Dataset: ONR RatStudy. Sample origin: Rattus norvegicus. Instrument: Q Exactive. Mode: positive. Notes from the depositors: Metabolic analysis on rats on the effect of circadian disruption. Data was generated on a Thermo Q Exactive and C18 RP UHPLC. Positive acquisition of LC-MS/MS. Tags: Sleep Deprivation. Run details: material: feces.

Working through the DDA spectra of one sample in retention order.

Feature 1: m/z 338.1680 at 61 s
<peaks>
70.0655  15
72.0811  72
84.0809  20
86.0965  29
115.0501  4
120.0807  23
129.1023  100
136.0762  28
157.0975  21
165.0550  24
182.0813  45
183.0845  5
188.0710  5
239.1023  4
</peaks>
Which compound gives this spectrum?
C16H24N3O5+; most likely C16H23N3O5 as [M+H]+. No structure assigned.
Fragment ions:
  m/z 70.0655 C4H8N+
  m/z 72.0811 C4H10N+
  m/z 84.0809 C5H10N+
  m/z 86.0965 C5H12N+
  m/z 115.0501 C4H7N2O2+
  m/z 120.0807 C8H10N+
  m/z 129.1023 C6H13N2O+
  m/z 136.0762 C8H10NO+
  m/z 157.0975 C7H13N2O2+
  m/z 165.0550 C9H9O3+
  m/z 182.0813 C9H12NO3+
  m/z 188.0710 C11H10NO2+
Possible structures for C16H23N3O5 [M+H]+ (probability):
  Gly-Val-Tyr, CC(C)C(NC(=O)CN)C(=O)NC(Cc1ccc(O)cc1)C(=O)O (0.19)
  Val-Gly-Tyr, CC(C)C(N)C(=O)NCC(=O)NC(Cc1ccc(O)cc1)C(=O)O (0.04)
  not listed (0.77)

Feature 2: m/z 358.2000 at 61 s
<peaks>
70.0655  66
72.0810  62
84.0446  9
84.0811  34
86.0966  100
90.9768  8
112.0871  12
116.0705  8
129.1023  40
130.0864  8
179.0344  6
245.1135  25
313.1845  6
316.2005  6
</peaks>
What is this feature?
C16H28N3O6+; most likely C16H27N3O6 as [M+H]+. No structure assigned.
Fragment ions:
  m/z 70.0655 C4H8N+
  m/z 72.0810 C4H10N+
  m/z 84.0446 C4H6NO+
  m/z 84.0811 C5H10N+
  m/z 86.0966 C5H12N+
  m/z 112.0871 C5H10N3+
  m/z 116.0705 C5H10NO2+
  m/z 129.1023 C6H13N2O+
  m/z 130.0864 C6H12NO2+
  m/z 179.0344 C9H7O4+
  m/z 245.1135 C10H17N2O5+

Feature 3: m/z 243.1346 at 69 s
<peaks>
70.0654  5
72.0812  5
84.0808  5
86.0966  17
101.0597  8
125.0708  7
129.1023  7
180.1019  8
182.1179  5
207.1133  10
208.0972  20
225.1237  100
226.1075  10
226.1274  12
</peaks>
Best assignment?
C11H19N2O4+; most likely C11H18N2O4 as [M+H]+. No structure assigned.
Fragment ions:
  m/z 70.0654 C4H8N+
  m/z 72.0812 C4H10N+
  m/z 84.0808 C5H10N+
  m/z 86.0966 C5H12N+
  m/z 101.0597 C5H9O2+
  m/z 125.0708 C6H9N2O+
  m/z 129.1023 C6H13N2O+
  m/z 180.1019 C10H14NO2+ loss of CH5NO2
  m/z 182.1179 C10H16NO2+ loss of CH3NO2
  m/z 207.1133 C11H15N2O2+ loss of 2 H2O
  m/z 208.0972 C11H14NO3+ loss of H2O + NH3
  m/z 225.1237 C11H17N2O3+ loss of H2O
  m/z 226.1075 C11H16NO4+ loss of NH3
Possible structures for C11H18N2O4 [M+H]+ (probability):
  Bicycloamid, CCCC1C(O)=NC2CCC(O)=NC2(O)C1O (0.26)
  6-amino-2-[(2S)-5-oxopyrrolidine-2-carbonyl]hexanoic acid, NCCCCC(C(=O)O)C(=O)C1CCC(=O)N1 (0.05)
  not listed (0.69)

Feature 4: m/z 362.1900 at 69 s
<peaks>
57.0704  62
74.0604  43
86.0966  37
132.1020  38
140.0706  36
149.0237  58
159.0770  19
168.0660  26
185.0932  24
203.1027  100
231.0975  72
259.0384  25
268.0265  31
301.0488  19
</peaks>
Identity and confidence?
C15H28N3O7+; most likely C15H27N3O7 as [M+H]+. No structure assigned.
Fragment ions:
  m/z 57.0704 C4H9+
  m/z 74.0604 C3H8NO+
  m/z 86.0966 C5H12N+
  m/z 132.1020 C6H14NO2+
  m/z 140.0706 C7H10NO2+
  m/z 149.0237 C8H5O3+
  m/z 159.0770 C6H11N2O3+
  m/z 168.0660 C8H10NO3+
  m/z 185.0932 C8H13N2O3+
  m/z 203.1027 C8H15N2O4+
  m/z 231.0975 C9H15N2O5+

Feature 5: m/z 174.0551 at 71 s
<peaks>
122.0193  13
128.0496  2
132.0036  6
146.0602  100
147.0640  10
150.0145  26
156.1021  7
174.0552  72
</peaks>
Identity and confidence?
C10H8NO2+; most likely C10H7NO2 as [M+H]+. No structure assigned.
Fragment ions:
  m/z 146.0602 C9H8NO+ loss of CO
  m/z 174.0552 C10H8NO2+ precursor
Possible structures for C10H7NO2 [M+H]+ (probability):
  2-quinolinecarboxylic acid, O=C(O)c1ccc2ccccc2n1 (0.49)
  not listed (0.51)

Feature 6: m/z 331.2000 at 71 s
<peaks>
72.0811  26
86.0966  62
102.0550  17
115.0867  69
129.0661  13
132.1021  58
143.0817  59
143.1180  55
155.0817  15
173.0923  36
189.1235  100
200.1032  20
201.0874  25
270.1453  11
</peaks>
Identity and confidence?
C14H27N4O5+; most likely C14H26N4O5 as [M+H]+. No structure assigned. Class: Polypeptides.
Fragment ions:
  m/z 72.0811 C4H10N+
  m/z 86.0966 C5H12N+
  m/z 102.0550 C4H8NO2+
  m/z 115.0867 C5H11N2O+
  m/z 129.0661 C5H9N2O2+
  m/z 132.1021 C6H14NO2+
  m/z 143.0817 C6H11N2O2+
  m/z 143.1180 C7H15N2O+
  m/z 155.0817 C7H11N2O2+
  m/z 173.0923 C7H13N2O3+
  m/z 189.1235 C8H17N2O3+
  m/z 200.1032 C8H14N3O3+
  m/z 201.0874 C8H13N2O4+
  m/z 270.1453 C12H20N3O4+ loss of C2H7NO

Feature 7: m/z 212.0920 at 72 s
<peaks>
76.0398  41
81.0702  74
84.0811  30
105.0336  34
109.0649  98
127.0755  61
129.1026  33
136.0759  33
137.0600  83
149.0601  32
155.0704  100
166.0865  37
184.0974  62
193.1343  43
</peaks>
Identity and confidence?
The ion is C10H14NO4+. Class: Carboxylic acids and derivatives.
Fragment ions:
  m/z 76.0398 C2H6NO2+
  m/z 81.0702 C6H9+
  m/z 84.0811 C5H10N+
  m/z 105.0336 C7H5O+
  m/z 109.0649 C7H9O+
  m/z 127.0755 C7H11O2+ loss of C3H3NO2
  m/z 136.0759 C8H10NO+ loss of C2H4O3
  m/z 137.0600 C8H9O2+ loss of C2H5NO2
  m/z 149.0601 C9H9O2+ loss of CH5NO2
  m/z 155.0704 C8H11O3+ loss of C2H3NO
  m/z 166.0865 C9H12NO2+ loss of CH2O2
  m/z 184.0974 C9H14NO3+ loss of CO

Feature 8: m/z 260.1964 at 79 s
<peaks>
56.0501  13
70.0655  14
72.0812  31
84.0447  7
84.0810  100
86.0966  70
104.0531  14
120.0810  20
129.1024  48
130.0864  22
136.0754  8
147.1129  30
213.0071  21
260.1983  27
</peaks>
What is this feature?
C12H26N3O3+; most likely C12H25N3O3 as [M+H]+. No structure assigned. Class: Carboxylic acids and derivatives.
Fragment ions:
  m/z 56.0501 C3H6N+
  m/z 70.0655 C4H8N+
  m/z 72.0812 C4H10N+
  m/z 84.0447 C4H6NO+
  m/z 84.0810 C5H10N+
  m/z 86.0966 C5H12N+
  m/z 120.0810 C8H10N+
  m/z 129.1024 C6H13N2O+
  m/z 130.0864 C6H12NO2+
  m/z 136.0754 C8H10NO+
  m/z 147.1129 C6H15N2O2+
  m/z 260.1983 C12H26N3O3+ precursor

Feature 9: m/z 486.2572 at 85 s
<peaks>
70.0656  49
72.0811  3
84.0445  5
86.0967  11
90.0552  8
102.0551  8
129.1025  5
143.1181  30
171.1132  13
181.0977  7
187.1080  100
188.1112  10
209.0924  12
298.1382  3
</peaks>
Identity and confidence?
The ion is C21H36N5O8+.
Fragment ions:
  m/z 70.0656 C4H8N+
  m/z 84.0445 C4H6NO+
  m/z 86.0967 C5H12N+
  m/z 90.0552 C3H8NO2+
  m/z 102.0551 C4H8NO2+
  m/z 129.1025 C6H13N2O+
  m/z 143.1181 C7H15N2O+
  m/z 171.1132 C8H15N2O2+
  m/z 181.0977 C9H13N2O2+
  m/z 187.1080 C8H15N2O3+
  m/z 209.0924 C10H13N2O3+

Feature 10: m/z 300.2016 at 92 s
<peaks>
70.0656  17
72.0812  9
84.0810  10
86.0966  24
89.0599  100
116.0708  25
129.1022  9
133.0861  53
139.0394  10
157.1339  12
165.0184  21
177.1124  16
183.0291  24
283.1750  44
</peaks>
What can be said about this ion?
The ion is C12H30NO7+. Class: Organooxygen compounds.
Fragment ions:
  m/z 89.0599 C4H9O2+
  m/z 133.0861 C6H13O3+
  m/z 139.0394 C7H7O3+
  m/z 283.1750 C12H27O7+ loss of NH3

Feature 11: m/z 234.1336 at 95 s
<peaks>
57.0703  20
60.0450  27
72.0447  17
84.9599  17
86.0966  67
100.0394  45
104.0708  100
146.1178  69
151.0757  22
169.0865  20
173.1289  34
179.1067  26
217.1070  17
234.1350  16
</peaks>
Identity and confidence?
C10H20NO5+; most likely C10H19NO5 as [M+H]+. No structure assigned.
Fragment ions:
  m/z 57.0703 C4H9+
  m/z 60.0450 C2H6NO+
  m/z 72.0447 C3H6NO+
  m/z 86.0966 C5H12N+
  m/z 100.0394 C4H6NO2+
  m/z 104.0708 C4H10NO2+
  m/z 146.1178 C7H16NO2+ loss of C3H4O3
  m/z 151.0757 C9H11O2+ loss of CH9NO3
  m/z 169.0865 C9H13O3+ loss of CH7NO2
  m/z 217.1070 C10H17O5+ loss of NH3
  m/z 234.1350 C10H20NO5+ precursor
Possible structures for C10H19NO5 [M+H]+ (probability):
  Hopantenic acid, CC(C)(CO)C(O)C(=O)NCCCC(=O)O (0.48)
  Methyl pantothenate, COC(=O)CCNC(=O)C(O)C(C)(C)CO (0.09)
  not listed (0.43)

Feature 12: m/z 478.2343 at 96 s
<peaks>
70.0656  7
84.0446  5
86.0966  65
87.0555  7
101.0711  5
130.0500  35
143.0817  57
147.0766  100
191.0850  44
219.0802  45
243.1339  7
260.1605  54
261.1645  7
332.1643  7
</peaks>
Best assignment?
C19H36N5O7S+; most likely C19H35N5O7S as [M+H]+. No structure assigned. Class: Polypeptides.
Fragment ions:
  m/z 70.0656 C4H8N+
  m/z 84.0446 C4H6NO+
  m/z 86.0966 C5H12N+
  m/z 87.0555 C3H7N2O+
  m/z 101.0711 C4H9N2O+
  m/z 130.0500 C5H8NO3+
  m/z 143.0817 C6H11N2O2+
  m/z 147.0766 C5H11N2O3+
  m/z 243.1339 C11H19N2O4+
  m/z 260.1605 C11H22N3O4+
  m/z 332.1643 C14H26N3O4S+

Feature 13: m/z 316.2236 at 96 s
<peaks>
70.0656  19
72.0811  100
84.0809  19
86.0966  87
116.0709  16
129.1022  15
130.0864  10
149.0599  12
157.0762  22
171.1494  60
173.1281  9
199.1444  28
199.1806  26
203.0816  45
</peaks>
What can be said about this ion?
C15H30N3O4+; most likely C15H29N3O4 as [M+H]+. No structure assigned.
Fragment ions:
  m/z 70.0656 C4H8N+
  m/z 72.0811 C4H10N+
  m/z 84.0809 C5H10N+
  m/z 86.0966 C5H12N+
  m/z 116.0709 C5H10NO2+
  m/z 129.1022 C6H13N2O+
  m/z 130.0864 C6H12NO2+
  m/z 149.0599 C9H9O2+
  m/z 157.0762 C10H9N2+
  m/z 171.1494 C9H19N2O+
  m/z 173.1281 C8H17N2O2+
  m/z 199.1444 C10H19N2O2+
  m/z 199.1806 C11H23N2O+

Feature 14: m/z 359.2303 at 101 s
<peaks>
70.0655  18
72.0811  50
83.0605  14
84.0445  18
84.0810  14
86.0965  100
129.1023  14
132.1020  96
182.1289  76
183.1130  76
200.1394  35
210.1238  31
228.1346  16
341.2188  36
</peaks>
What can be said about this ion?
C16H31N4O5+; most likely C16H30N4O5 as [M+H]+. No structure assigned.
Fragment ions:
  m/z 70.0655 C4H8N+
  m/z 72.0811 C4H10N+
  m/z 83.0605 C4H7N2+
  m/z 84.0445 C4H6NO+
  m/z 84.0810 C5H10N+
  m/z 86.0965 C5H12N+
  m/z 129.1023 C6H13N2O+
  m/z 132.1020 C6H14NO2+
  m/z 182.1289 C9H16N3O+
  m/z 183.1130 C9H15N2O2+
  m/z 200.1394 C9H18N3O2+
  m/z 210.1238 C10H16N3O2+
  m/z 228.1346 C10H18N3O3+
  m/z 341.2188 C16H29N4O4+ loss of H2O
Possible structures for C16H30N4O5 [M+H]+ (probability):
  Gln-Val-Leu, CC(C)CC(NC(=O)C(NC(=O)C(N)CCC(N)=O)C(C)C)C(=O)O (0.16)
  not listed (0.84)

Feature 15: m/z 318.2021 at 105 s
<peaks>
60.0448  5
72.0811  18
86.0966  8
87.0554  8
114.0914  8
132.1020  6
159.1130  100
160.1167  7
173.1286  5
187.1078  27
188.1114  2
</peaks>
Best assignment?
C14H28N3O5+; most likely C14H27N3O5 as [M+H]+. No structure assigned. Class: Carboxylic acids and derivatives.
Fragment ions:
  m/z 60.0448 C2H6NO+
  m/z 72.0811 C4H10N+
  m/z 86.0966 C5H12N+
  m/z 87.0554 C3H7N2O+
  m/z 114.0914 C6H12NO+
  m/z 132.1020 C6H14NO2+
  m/z 159.1130 C7H15N2O2+
  m/z 173.1286 C8H17N2O2+
  m/z 187.1078 C8H15N2O3+
Possible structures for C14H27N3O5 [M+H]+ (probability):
  Ser-Val-Leu, CC(C)CC(NC(=O)C(NC(=O)C(N)CO)C(C)C)C(=O)O (0.15)
  Ser-Val-Ile, CCC(C)C(NC(=O)C(NC(=O)C(N)CO)C(C)C)C(=O)O (0.12)
  not listed (0.73)

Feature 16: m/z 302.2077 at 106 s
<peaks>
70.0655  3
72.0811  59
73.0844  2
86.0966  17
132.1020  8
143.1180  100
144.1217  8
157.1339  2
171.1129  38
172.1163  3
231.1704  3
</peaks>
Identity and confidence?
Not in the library, but it fragments like H-Leu-Ile-OH (CCC(C)C(NC(=O)C(N)CC(C)C)C(=O)O) offset by +57.0215 = +C2H3NO. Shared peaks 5, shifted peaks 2. So [M+H]+ of C14H27N3O4. The formula is firmer than the structure.
Fragment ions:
  m/z 70.0655 C4H8N+
  m/z 72.0811 C4H10N+
  m/z 86.0966 C5H12N+
  m/z 132.1020 C6H14NO2+
  m/z 143.1180 C7H15N2O+

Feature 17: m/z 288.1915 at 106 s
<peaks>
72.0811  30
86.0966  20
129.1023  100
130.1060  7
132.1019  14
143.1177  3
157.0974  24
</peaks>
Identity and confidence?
C13H26N3O4+; most likely C13H25N3O4 as [M+H]+. No structure assigned. Class: Carboxylic acids and derivatives.
Fragment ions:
  m/z 72.0811 C4H10N+
  m/z 86.0966 C5H12N+
  m/z 129.1023 C6H13N2O+
  m/z 132.1019 C6H14NO2+
  m/z 157.0974 C7H13N2O2+
Possible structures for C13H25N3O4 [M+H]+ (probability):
  Gly-Val-Leu, CC(C)CC(NC(=O)C(NC(=O)CN)C(C)C)C(=O)O (0.32)
  Gly-Val-Ile, CCC(C)C(NC(=O)C(NC(=O)CN)C(C)C)C(=O)O (0.07)
  not listed (0.61)

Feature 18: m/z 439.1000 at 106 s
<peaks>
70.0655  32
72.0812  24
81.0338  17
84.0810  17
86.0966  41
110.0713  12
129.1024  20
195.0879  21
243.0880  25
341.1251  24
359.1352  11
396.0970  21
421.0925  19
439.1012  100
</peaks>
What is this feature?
C17H20N4O8P+; most likely C17H19N4O8P as [M+H]+. No structure assigned. Class: Pteridines and derivatives.
Fragment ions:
  m/z 70.0655 C4H8N+
  m/z 72.0812 C4H10N+
  m/z 81.0338 C5H5O+
  m/z 84.0810 C5H10N+
  m/z 86.0966 C5H12N+
  m/z 110.0713 C5H8N3+
  m/z 129.1024 C6H13N2O+
  m/z 341.1251 C17H17N4O4+ loss of H3PO4
  m/z 359.1352 C17H19N4O5+ loss of HPO3
  m/z 396.0970 C16H19N3O7P+ loss of HNCO
  m/z 421.0925 C17H18N4O7P+ loss of H2O
  m/z 439.1012 C17H20N4O8P+ precursor
Possible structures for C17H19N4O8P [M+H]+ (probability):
  Cc1cc2nc3c(O)nc(=O)nc-3n(CC(O)C(O)C3COP(=O)(O)O3)c2cc1C (0.14)
  Cc1cc2nc3c(=O)[nH]c(=O)nc-3n(CC(O)C3OP(=O)(O)OCC3O)c2cc1C (in silico) (0.03)
  not listed (0.83)

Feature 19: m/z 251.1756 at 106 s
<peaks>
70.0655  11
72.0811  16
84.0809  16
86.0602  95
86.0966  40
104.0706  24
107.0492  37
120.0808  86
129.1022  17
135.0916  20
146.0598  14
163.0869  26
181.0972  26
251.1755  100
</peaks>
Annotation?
The ion is C14H23N2O2+. Class: Carboxylic acids and derivatives.
Fragment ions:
  m/z 70.0655 C4H8N+
  m/z 72.0811 C4H10N+
  m/z 84.0809 C5H10N+
  m/z 86.0602 C4H8NO+
  m/z 86.0966 C5H12N+
  m/z 104.0706 C4H10NO2+
  m/z 107.0492 C7H7O+
  m/z 120.0808 C8H10N+
  m/z 129.1022 C6H13N2O+
  m/z 135.0916 C8H11N2+
  m/z 163.0869 C9H11N2O+ loss of C5H12O
  m/z 181.0972 C9H13N2O2+ loss of C5H10
  m/z 251.1755 C14H23N2O2+ precursor

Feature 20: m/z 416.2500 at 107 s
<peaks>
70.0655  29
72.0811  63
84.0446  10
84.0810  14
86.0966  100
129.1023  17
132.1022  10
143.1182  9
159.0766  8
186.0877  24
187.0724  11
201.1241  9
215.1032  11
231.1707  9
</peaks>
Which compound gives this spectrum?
C18H34N5O6+; most likely C18H33N5O6 as [M+H]+. No structure assigned.
Fragment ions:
  m/z 70.0655 C4H8N+
  m/z 72.0811 C4H10N+
  m/z 84.0446 C4H6NO+
  m/z 84.0810 C5H10N+
  m/z 86.0966 C5H12N+
  m/z 129.1023 C6H13N2O+
  m/z 132.1022 C6H14NO2+
  m/z 143.1182 C7H15N2O+
  m/z 159.0766 C6H11N2O3+
  m/z 186.0877 C7H12N3O3+
  m/z 187.0724 C7H11N2O4+
  m/z 201.1241 C9H17N2O3+
  m/z 215.1032 C9H15N2O4+
  m/z 231.1707 C11H23N2O3+

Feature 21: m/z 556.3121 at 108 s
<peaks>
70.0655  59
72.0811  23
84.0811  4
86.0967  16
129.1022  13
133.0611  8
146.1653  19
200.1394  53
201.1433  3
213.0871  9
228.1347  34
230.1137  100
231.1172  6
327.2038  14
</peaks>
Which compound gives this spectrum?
C24H42N7O8+; most likely C24H41N7O8 as [M+H]+. No structure assigned.
Fragment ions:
  m/z 70.0655 C4H8N+
  m/z 72.0811 C4H10N+
  m/z 86.0967 C5H12N+
  m/z 129.1022 C6H13N2O+
  m/z 133.0611 C4H9N2O3+
  m/z 146.1653 C7H20N3+
  m/z 200.1394 C9H18N3O2+
  m/z 228.1347 C10H18N3O3+
Possible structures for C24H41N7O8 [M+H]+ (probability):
  CCC(C)C(NC(=O)C(N)CC(N)=O)C(=O)NC(C(=O)N1CCCC1C(=O)NC(CC(N)=O)C(=O)O)C(C)C (in silico) (0.12)
  CC(C)CC(NC(=O)C(N)CC(N)=O)C(=O)NC(C(=O)N1CCCC1C(=O)NC(CC(N)=O)C(=O)O)C(C)C (in silico) (0.03)
  not listed (0.85)

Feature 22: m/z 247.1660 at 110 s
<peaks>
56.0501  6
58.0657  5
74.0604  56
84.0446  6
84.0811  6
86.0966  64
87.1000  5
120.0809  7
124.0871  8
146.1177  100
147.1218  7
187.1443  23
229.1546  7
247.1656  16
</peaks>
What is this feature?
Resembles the [M+H]+ spectrum of Thr-Ile (CCC(C)C(NC(=O)C(N)C(C)O)C(=O)O, m/z 233.1496); the precursor differs by +CH2. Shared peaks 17, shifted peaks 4. So [M+H]+ of C11H22N2O4. Reads as one more CH2 (methylated form or homolog). Treat the relationship as a lead only.
Fragment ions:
  m/z 56.0501 C3H6N+
  m/z 58.0657 C3H8N+
  m/z 74.0604 C3H8NO+
  m/z 84.0446 C4H6NO+
  m/z 84.0811 C5H10N+
  m/z 86.0966 C5H12N+
  m/z 120.0809 C8H10N+
  m/z 146.1177 C7H16NO2+
  m/z 187.1443 C9H19N2O2+ loss of C2H4O2
  m/z 229.1546 C11H21N2O3+ loss of H2O
  m/z 247.1656 C11H23N2O4+ precursor

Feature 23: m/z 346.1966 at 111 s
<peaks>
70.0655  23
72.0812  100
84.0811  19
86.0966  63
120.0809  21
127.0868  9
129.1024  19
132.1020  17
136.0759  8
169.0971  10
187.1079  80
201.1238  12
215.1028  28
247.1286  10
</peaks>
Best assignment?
C15H28N3O6+; most likely C15H27N3O6 as [M+H]+. No structure assigned. Class: Polypeptides.
Fragment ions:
  m/z 70.0655 C4H8N+
  m/z 72.0812 C4H10N+
  m/z 84.0811 C5H10N+
  m/z 86.0966 C5H12N+
  m/z 120.0809 C8H10N+
  m/z 127.0868 C6H11N2O+
  m/z 129.1024 C6H13N2O+
  m/z 132.1020 C6H14NO2+
  m/z 136.0759 C8H10NO+
  m/z 169.0971 C8H13N2O2+
  m/z 187.1079 C8H15N2O3+
  m/z 201.1238 C9H17N2O3+
  m/z 215.1028 C9H15N2O4+
  m/z 247.1286 C10H19N2O5+ loss of C5H9NO
Possible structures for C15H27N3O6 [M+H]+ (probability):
  Val-Asp-Ile, CCC(C)C(NC(=O)C(CC(=O)O)NC(=O)C(N)C(C)C)C(=O)O (0.09)
  Val-Asp-Leu, CC(C)CC(NC(=O)C(CC(=O)O)NC(=O)C(N)C(C)C)C(=O)O (0.07)
  not listed (0.84)

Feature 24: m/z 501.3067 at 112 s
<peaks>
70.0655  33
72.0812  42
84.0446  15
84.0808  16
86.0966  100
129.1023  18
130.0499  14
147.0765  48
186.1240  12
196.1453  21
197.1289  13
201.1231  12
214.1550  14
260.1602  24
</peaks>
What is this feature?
C22H41N6O7+; most likely C22H40N6O7 as [M+H]+. No structure assigned. Class: Polypeptides.
Fragment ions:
  m/z 70.0655 C4H8N+
  m/z 72.0812 C4H10N+
  m/z 84.0446 C4H6NO+
  m/z 84.0808 C5H10N+
  m/z 86.0966 C5H12N+
  m/z 129.1023 C6H13N2O+
  m/z 130.0499 C5H8NO3+
  m/z 147.0765 C5H11N2O3+
  m/z 186.1240 C8H16N3O2+
  m/z 196.1453 C10H18N3O+
  m/z 197.1289 C10H17N2O2+
  m/z 201.1231 C9H17N2O3+
  m/z 214.1550 C10H20N3O2+
  m/z 260.1602 C11H22N3O4+

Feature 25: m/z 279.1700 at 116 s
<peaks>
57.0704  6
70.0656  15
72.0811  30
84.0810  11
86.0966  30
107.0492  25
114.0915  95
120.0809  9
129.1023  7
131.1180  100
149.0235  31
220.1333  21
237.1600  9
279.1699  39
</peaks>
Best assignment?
C15H23N2O3+; most likely C15H22N2O3 as [M+H]+. No structure assigned. Class: Phenols.
Fragment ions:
  m/z 57.0704 C4H9+
  m/z 70.0656 C4H8N+
  m/z 72.0811 C4H10N+
  m/z 84.0810 C5H10N+
  m/z 86.0966 C5H12N+
  m/z 107.0492 C7H7O+
  m/z 114.0915 C6H12NO+
  m/z 120.0809 C8H10N+
  m/z 129.1023 C6H13N2O+
  m/z 131.1180 C6H15N2O+
  m/z 149.0235 C8H5O3+
  m/z 220.1333 C13H18NO2+ loss of C2H5NO
  m/z 237.1600 C13H21N2O2+ loss of C2H2O
  m/z 279.1699 C15H23N2O3+ precursor
Possible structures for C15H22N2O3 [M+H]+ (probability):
  CC(=O)NCCCCNC(=O)CCc1ccccc1O (in silico) (0.13)
  CC(=O)NCCCCNC(=O)CCc1ccc(O)cc1 (in silico) (0.03)
  not listed (0.84)

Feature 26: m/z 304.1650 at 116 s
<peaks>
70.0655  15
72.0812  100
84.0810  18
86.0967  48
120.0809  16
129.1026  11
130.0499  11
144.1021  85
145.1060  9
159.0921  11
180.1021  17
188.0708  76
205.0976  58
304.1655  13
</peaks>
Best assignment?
C16H21N3O3, [M+H]+: Val-trp or an isomer (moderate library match). CC(C)C(N)C(=O)NC(Cc1c[nH]c2ccccc12)C(=O)O. Belongs to Organic acids and derivatives > Carboxylic acids and derivatives.
Fragment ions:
  m/z 70.0655 C4H8N+
  m/z 72.0812 C4H10N+
  m/z 84.0810 C5H10N+
  m/z 86.0967 C5H12N+
  m/z 120.0809 C8H10N+
  m/z 129.1026 C6H13N2O+
  m/z 144.1021 C7H14NO2+
  m/z 159.0921 C10H11N2+
  m/z 180.1021 C10H14NO2+
  m/z 188.0708 C11H10NO2+
  m/z 205.0976 C11H13N2O2+ loss of C5H9NO
  m/z 304.1655 C16H22N3O3+ precursor

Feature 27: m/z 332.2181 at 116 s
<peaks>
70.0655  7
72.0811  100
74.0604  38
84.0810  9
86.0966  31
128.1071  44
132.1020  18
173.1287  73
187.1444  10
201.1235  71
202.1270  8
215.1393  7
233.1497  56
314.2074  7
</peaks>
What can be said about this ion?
C15H30N3O5+; most likely C15H29N3O5 as [M+H]+. No structure assigned. Class: Polypeptides.
Fragment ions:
  m/z 70.0655 C4H8N+
  m/z 72.0811 C4H10N+
  m/z 74.0604 C3H8NO+
  m/z 84.0810 C5H10N+
  m/z 86.0966 C5H12N+
  m/z 128.1071 C7H14NO+
  m/z 132.1020 C6H14NO2+
  m/z 173.1287 C8H17N2O2+
  m/z 187.1444 C9H19N2O2+
  m/z 201.1235 C9H17N2O3+
  m/z 215.1393 C10H19N2O3+
  m/z 233.1497 C10H21N2O4+ loss of C5H9NO
  m/z 314.2074 C15H28N3O4+ loss of H2O
Possible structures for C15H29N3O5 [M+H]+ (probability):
  Val-Thr-Leu, CC(C)CC(NC(=O)C(NC(=O)C(N)C(C)C)C(C)O)C(=O)O (0.13)
  Val-Thr-Ile, CCC(C)C(NC(=O)C(NC(=O)C(N)C(C)C)C(C)O)C(=O)O (0.05)
  not listed (0.82)

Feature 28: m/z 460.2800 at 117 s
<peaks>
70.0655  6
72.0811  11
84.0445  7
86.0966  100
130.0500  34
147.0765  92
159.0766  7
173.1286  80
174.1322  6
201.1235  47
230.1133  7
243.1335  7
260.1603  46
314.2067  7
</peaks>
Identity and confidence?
C20H38N5O7+; most likely C20H37N5O7 as [M+H]+. No structure assigned.
Fragment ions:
  m/z 70.0655 C4H8N+
  m/z 72.0811 C4H10N+
  m/z 84.0445 C4H6NO+
  m/z 86.0966 C5H12N+
  m/z 130.0500 C5H8NO3+
  m/z 147.0765 C5H11N2O3+
  m/z 159.0766 C6H11N2O3+
  m/z 173.1286 C8H17N2O2+
  m/z 201.1235 C9H17N2O3+
  m/z 230.1133 C9H16N3O4+
  m/z 243.1335 C11H19N2O4+
  m/z 260.1603 C11H22N3O4+
  m/z 314.2067 C15H28N3O4+

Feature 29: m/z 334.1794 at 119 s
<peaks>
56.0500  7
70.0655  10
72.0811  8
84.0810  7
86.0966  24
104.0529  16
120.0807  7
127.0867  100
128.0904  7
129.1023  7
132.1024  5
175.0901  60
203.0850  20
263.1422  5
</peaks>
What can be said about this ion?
C14H28N3O4S+; most likely C14H27N3O4S as [M+H]+. No structure assigned. Class: Carboxylic acids and derivatives.
Fragment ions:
  m/z 56.0500 C3H6N+
  m/z 70.0655 C4H8N+
  m/z 72.0811 C4H10N+
  m/z 84.0810 C5H10N+
  m/z 86.0966 C5H12N+
  m/z 104.0529 C4H10NS+
  m/z 120.0807 C8H10N+
  m/z 127.0867 C6H11N2O+
  m/z 129.1023 C6H13N2O+
  m/z 132.1024 C6H14NO2+
  m/z 175.0901 C7H15N2OS+
  m/z 203.0850 C8H15N2O2S+
  m/z 263.1422 C11H23N2O3S+ loss of C3H5NO
Possible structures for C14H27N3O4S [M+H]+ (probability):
  Ala-Met-Ile, CCC(C)C(NC(=O)C(CCSC)NC(=O)C(C)N)C(=O)O (0.25)
  not listed (0.75)

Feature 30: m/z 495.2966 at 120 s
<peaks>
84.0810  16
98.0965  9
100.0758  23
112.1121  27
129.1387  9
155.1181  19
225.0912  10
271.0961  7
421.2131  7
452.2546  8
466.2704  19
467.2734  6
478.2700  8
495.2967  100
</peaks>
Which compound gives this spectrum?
C28H39N4O4+; most likely C28H38N4O4 as [M+H]+. No structure assigned. Class: Macrolactams.
Fragment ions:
  m/z 84.0810 C5H10N+
  m/z 98.0965 C6H12N+
  m/z 100.0758 C5H10NO+
  m/z 112.1121 C7H14N+
  m/z 129.1387 C7H17N2+
  m/z 155.1181 C8H15N2O+
  m/z 225.0912 C15H13O2+
  m/z 421.2131 C25H29N2O4+ loss of C3H10N2
  m/z 452.2546 C26H34N3O4+ loss of C2H5N
  m/z 466.2704 C27H36N3O4+ loss of CH3N
  m/z 478.2700 C28H36N3O4+ loss of NH3
  m/z 495.2967 C28H39N4O4+ precursor
Possible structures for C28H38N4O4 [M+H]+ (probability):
  O=C1CC2NCCCNCCCCN(CCCN1)C(=O)CCc1ccc(O)c(c1)Oc1ccc2cc1 (in silico) (0.18)
  not listed (0.82)

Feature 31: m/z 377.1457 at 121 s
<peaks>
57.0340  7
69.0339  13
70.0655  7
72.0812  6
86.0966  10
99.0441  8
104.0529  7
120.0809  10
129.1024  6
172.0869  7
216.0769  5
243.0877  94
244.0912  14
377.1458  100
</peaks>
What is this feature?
Tentative: Riboflavin (C17H20N4O6, [M+H]+), Cc1cc2nc3c(=O)[nH]c(=O)nc-3n(CC(O)C(O)C(O)CO)c2cc1C, or a close isomer. Class: Organoheterocyclic compounds > Pteridines and derivatives.
Fragment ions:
  m/z 57.0340 C3H5O+
  m/z 69.0339 C4H5O+
  m/z 99.0441 C5H7O2+
  m/z 172.0869 C10H10N3+
  m/z 216.0769 C11H10N3O2+
  m/z 377.1458 C17H21N4O6+ precursor

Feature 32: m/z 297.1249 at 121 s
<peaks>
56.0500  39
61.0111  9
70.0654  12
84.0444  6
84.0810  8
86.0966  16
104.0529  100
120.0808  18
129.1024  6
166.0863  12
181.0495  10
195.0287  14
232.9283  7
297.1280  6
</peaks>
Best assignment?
C14H20N2O3S, [M+H]+: H-Met-Phe-OH or an isomer (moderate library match). C(CC(N)C(=O)NC(Cc1ccccc1)C(=O)O)SC. Class: Carboxylic acids and derivatives.
Fragment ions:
  m/z 56.0500 C3H6N+
  m/z 61.0111 C2H5S+
  m/z 70.0654 C4H8N+
  m/z 84.0444 C4H6NO+
  m/z 84.0810 C5H10N+
  m/z 86.0966 C5H12N+
  m/z 104.0529 C4H10NS+
  m/z 120.0808 C8H10N+
  m/z 166.0863 C9H12NO2+
  m/z 297.1280 C14H21N2O3S+ precursor

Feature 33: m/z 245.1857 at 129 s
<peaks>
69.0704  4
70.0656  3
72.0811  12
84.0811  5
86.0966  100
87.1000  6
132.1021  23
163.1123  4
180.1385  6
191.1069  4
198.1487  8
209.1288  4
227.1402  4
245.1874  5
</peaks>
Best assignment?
C12H25N2O3+; most likely C12H24N2O3 as [M+H]+. No structure assigned. Class: Carboxylic acids and derivatives.
Fragment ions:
  m/z 69.0704 C5H9+
  m/z 72.0811 C4H10N+
  m/z 84.0811 C5H10N+
  m/z 86.0966 C5H12N+
  m/z 132.1021 C6H14NO2+
  m/z 163.1123 C11H15O+ loss of CH10N2O2
  m/z 180.1385 C11H18NO+ loss of CH7NO2
  m/z 198.1487 C11H20NO2+ loss of CH5NO
  m/z 245.1874 C12H25N2O3+ precursor
Possible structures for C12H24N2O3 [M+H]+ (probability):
  Isoleucylisoleucine, CCC(C)C(N)C(=O)NC(C(=O)O)C(C)CC (0.06)
  Leucylleucine, CC(C)CC(N)C(=O)NC(CC(C)C)C(=O)O (0.05)
  H-Leu-Ile-OH, CCC(C)C(NC(=O)C(N)CC(C)C)C(=O)O (0.05)
  H-Ile-Leu-OH, CCC(C)C(N)C(=O)NC(CC(C)C)C(=O)O (0.04)
  not listed (0.80)
